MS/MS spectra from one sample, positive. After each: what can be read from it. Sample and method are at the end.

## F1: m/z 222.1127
strong (>30%): 119.0492 [C8H7O+] 178.1227 [C11H16NO+] 222.1128 [precursor]
medium (5-30%): 91.0543 [C7H7+] 135.0442 [C8H7O2+] 163.0395 [C9H7O3+]
weak (<5%): 107.0492 [C7H7O+] 125.9575 163.0754 [C10H11O2+] 174.8594 198.9780
Annotation: Composition C12H16NO3+; not identified further. (p = 1.00). RT = 30 s

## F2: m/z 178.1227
strong (>30%): 119.0493 [C8H7O+] 178.1229 [precursor]
medium (5-30%): 91.0544 [C7H7+]
weak (<5%): 113.9638 128.9508 129.9522 131.9746 147.9624
Annotation: Composition C11H16NO+; not identified further. (p = 1.00). RT = 32 s.
Structure candidates for C11H16NO [M]+, most likely first: trimethyl(phenacyl)azanium, C[N+](C)(C)CC(=O)c1ccccc1 (0.21) | something else (0.79)

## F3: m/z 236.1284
strong (>30%): 236.1281 [precursor]
weak (<5%): 86.0601 [C4H8NO+] 88.0758 [C4H10NO+] 99.0440 [C5H7O2+] 100.0756 [C5H10NO+] 121.0761 126.0551 [C6H8NO2+] 132.1019 [C6H14NO2+] 138.0552 [C7H8NO2+] 144.0654 [C6H10NO3+] 146.0811 [C6H12NO3+] 146.0964 [C10H12N+] 149.0593 [C9H9O2+] 150.0913 [C9H12NO+] 162.0912 [C10H12NO+] 176.1072 [C11H14NO+] 177.0547 [C10H9O3+] 178.0860 [C10H12NO2+] 190.0861 [C11H12NO2+] 190.1228 [C12H16NO+] 192.1012 [C11H14NO2+] 200.1070 [C13H14NO+] 204.0859 204.1241 218.0819 218.1180 [C13H16NO2+] 218.1544
Annotation: Composition C13H18NO3+; not identified further. (p = 0.99). RT = 42 s

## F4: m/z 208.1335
strong (>30%): 208.1338 [precursor]
medium (5-30%): 149.0600 [C9H9O2+]
weak (<5%): 84.9599 107.0494 [C7H7O+] 108.0811 [C7H10N+] 122.0962 132.0656 136.0764 [C8H10NO+] 148.0763 [C9H10NO+] 148.1118 [C10H14N+] 150.0922 [C9H12NO+] 158.0808 162.0912 [C10H12NO+] 164.1073 [C10H14NO+] 166.0861 [C9H12NO2+] 176.0928 176.1079 [C11H14NO+] 180.1021 190.0506 190.0861 190.1067 190.1226 [C12H16NO+]
Annotation: Composition C12H18NO2+; not identified further. (p = 0.98). RT = 43 s

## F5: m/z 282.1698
strong (>30%): 282.1698 [precursor]
medium (5-30%): 149.0963 [C10H13O+] 151.0757 [C9H11O2+] 178.0864 [C10H12NO2+] 194.1174 [C11H16NO2+] 224.0919 [C11H14NO4+] 236.1283 [C13H18NO3+]
weak (<5%): 80.0497 [C5H6N+] 94.0652 [C6H8N+] 105.0701 [C8H9+] 107.0857 [C8H11+] 111.0808 [C7H11O+] 131.0857 [C10H11+] 132.0807 [C9H10N+] 160.0760 176.1073 [C11H14NO+] 180.1384 [C11H18NO+] 190.1230 [C12H16NO+] 191.1064 [C12H15O2+] 206.0813 214.1077 [C10H16NO4+] 218.1177 [C13H16NO2+] 222.1115 238.1441 [C13H20NO3+] 240.1233 [C12H18NO4+] 264.0854 264.1220 264.1624
Annotation: Composition C15H24NO4+; not identified further. (p = 1.00). RT = 44 s

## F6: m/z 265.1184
strong (>30%): 265.1198 [precursor]
medium (5-30%): 247.1077 [C13H15N2O3+]
weak (<5%): 83.0494 [C5H7O+] 85.0285 122.0715 127.0393 [C6H7O3+] 173.1080 179.0817 [C9H11N2O2+] 187.0870 [C11H11N2O+] 188.0923 [C8H14NO4+] 201.1022 [C12H13N2O+] 203.0557 203.1178 [C12H15N2O+] 204.1024 [C12H14NO2+] 205.0976 [C11H13N2O2+] 219.1135 [C12H15N2O2+] 221.0924 [C11H13N2O3+] 221.1283 [C12H17N2O2+] 229.0972 [C13H13N2O2+] 233.0924 [C12H13N2O3+] 233.1294 237.1244 [C12H17N2O3+] 247.0701 247.1459 248.0920 [C13H14NO4+]
Annotation: Composition C13H17N2O4+; not identified further. (p = 1.00). RT = 45 s

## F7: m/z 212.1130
strong (>30%): 85.0286 [C4H5O2+] 127.0391 [C6H7O3+] 145.0497 [C6H9O4+]
medium (5-30%): 89.0598 [C4H9O2+] 91.0392 [C3H7O3+] 97.0285 [C5H5O2+] 99.0441 [C5H7O2+] 124.0395 140.0340 152.0699 163.0602 [C6H11O5+] 166.0856 166.0973 180.0877 [C6H14NO5+] 194.0430 194.0792 194.1166
weak (<5%): 109.0284 122.0595 138.0546 148.0755 151.0976 152.0814 152.1065 153.0655 166.0494 166.1223 168.0647
Annotation: Composition C7H18NO6+; not identified further. (p = 1.00). RT = 52 s

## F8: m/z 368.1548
strong (>30%): 126.0551 [C6H8NO2+] 138.0551 [C7H8NO2+] 144.0656 [C6H10NO3+] 160.0972 [C7H14NO3+] 168.0660 [C8H10NO3+] 174.1128 [C8H16NO3+] 186.0764 [C8H12NO4+] 204.0871 [C8H14NO5+] 350.0936
medium (5-30%): 84.0447 [C4H6NO+] 85.0280 [C4H5O2+] 88.0760 [C4H10NO+] 96.0441 [C5H6NO+] 97.0285 [C5H5O2+] 98.0603 [C5H8NO+] 99.0437 [C5H7O2+] 100.0756 [C5H10NO+] 110.0603 [C6H8NO+] 116.0705 [C5H10NO2+] 118.0856 [C5H12NO2+] 142.0855 [C7H12NO2+] 146.0807 [C6H12NO3+] 174.0769 [C7H12NO4+] 190.1077 [C8H16NO4+] 322.0981 336.1253 350.1360 351.1172
Annotation: C14H26NO10+; most likely C14H25NO10 as [M+H]+. No structure assigned. (p = 0.90). RT = 52 s

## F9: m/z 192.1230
strong (>30%): 98.0602 [C5H8NO+] 118.0863 [C5H12NO2+] 160.0971 [C7H14NO3+] 192.1227 [precursor]
medium (5-30%): 84.0446 [C4H6NO+] 85.0287 [C4H5O2+] 86.0602 [C4H8NO+] 88.0759 [C4H10NO+] 97.0650 [C6H9O+] 100.0758 [C5H10NO+] 102.0551 [C4H8NO2+] 112.0757 [C6H10NO+] 114.0917 [C6H12NO+] 128.0706 [C6H10NO2+] 133.0647 142.0864 [C7H12NO2+] 174.1127 [C8H16NO3+]
weak (<5%): 82.0654 83.0493 87.0443 [C4H7O2+] 99.0442 [C5H7O2+] 101.0602 101.0835 110.0601 [C6H8NO+] 114.0549 116.0709 [C5H10NO2+] 146.0810 [C6H12NO3+] 146.0970
Annotation: Composition C8H18NO4+; not identified further. Likely class: Organooxygen compounds. (p = 1.00). RT = 54 s

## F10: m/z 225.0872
strong (>30%): 225.0876 [precursor]
medium (5-30%): 163.0867 [C9H11N2O+] 179.0809 [C9H11N2O2+] 181.0970 [C9H13N2O2+] 207.0767 [C10H11N2O3+] 207.1131
weak (<5%): 83.0494 [C5H7O+] 86.0602 [C4H8NO+] 87.0441 [C4H7O2+] 97.0284 [C5H5O2+] 99.0441 [C5H7O2+] 105.0333 [C7H5O+] 110.0601 [C6H8NO+] 111.0439 [C6H7O2+] 112.0756 [C6H10NO+] 115.0390 [C5H7O3+] 135.0917 [C8H11N2+] 139.0391 [C7H7O3+] 151.0866 [C8H11N2O+] 180.0652 [C9H10NO3+] 183.0426 189.0663 [C10H9N2O2+] 193.0974 197.0932 [C9H13N2O3+] 207.0409 208.0240 208.0605 [C10H10NO4+] 208.0972
Annotation: Composition C10H13N2O4+; not identified further. (p = 1.00). RT = 54 s

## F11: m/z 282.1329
strong (>30%): 282.1334 [precursor]
medium (5-30%): 149.0964 [C10H13O+] 151.0756 [C9H11O2+] 178.0864 [C10H12NO2+] 194.1177 [C11H16NO2+] 224.0920 [C11H14NO4+] 236.1282 [C13H18NO3+]
weak (<5%): 88.0217 94.0652 [C6H8N+] 105.0700 [C8H9+] 107.0853 [C8H11+] 111.0806 [C7H11O+] 127.0391 [C6H7O3+] 131.0856 [C10H11+] 132.0806 [C9H10N+] 134.0270 160.0757 [C10H10NO+] 164.0707 [C9H10NO2+] 176.1069 [C11H14NO+] 191.1067 [C12H15O2+] 206.0819 [C11H12NO3+] 218.1174 [C13H16NO2+] 222.1122 [C12H16NO3+] 240.1232 [C12H18NO4+] 264.0878 264.1245 265.0849 265.1188
Annotation: C14H20NO5+; most likely C14H19NO5 as [M+H]+. No structure assigned. Likely class: Carboxylic acids and derivatives. (p = 0.93). RT = 55 s.
Structure candidates for C14H19NO5 [M+H]+, most likely first: CC(=O)C=CC=C(C)C1CNC(C(=O)O)C1CC(=O)O (in silico) (0.22) | something else (0.78)

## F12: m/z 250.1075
strong (>30%): 250.1076 [precursor]
medium (5-30%): 138.0551 [C7H8NO2+] 168.0658 [C8H10NO3+] 218.1026
weak (<5%): 84.0446 [C4H6NO+] 96.0444 [C5H6NO+] 97.0286 [C5H5O2+] 98.0602 [C5H8NO+] 104.0705 [C4H10NO2+] 111.0441 [C6H7O2+] 114.0552 115.0389 124.0759 [C7H10NO+] 126.0551 [C6H8NO2+] 140.0709 [C7H10NO2+] 144.0657 158.0813 [C7H12NO3+] 160.1122 176.1070 178.0867 182.0809 [C9H12NO3+] 188.1072 [C12H14NO+] 190.0852 200.0917 [C9H14NO4+] 204.1016 [C12H14NO2+] 206.1163 232.0993 232.1350
Annotation: Composition C13H16NO4+; not identified further. (p = 0.93). RT = 56 s

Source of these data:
Source given for the study: environmental samples
Mass spectrometer: Q-Exactive
Preparation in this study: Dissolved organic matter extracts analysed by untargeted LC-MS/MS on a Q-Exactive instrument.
Sample metadata: method: Q-Exactive LC-MS/MS; material: seawater dissolved organic matter extract
Data set: DOM Scripps Pier - 02162016
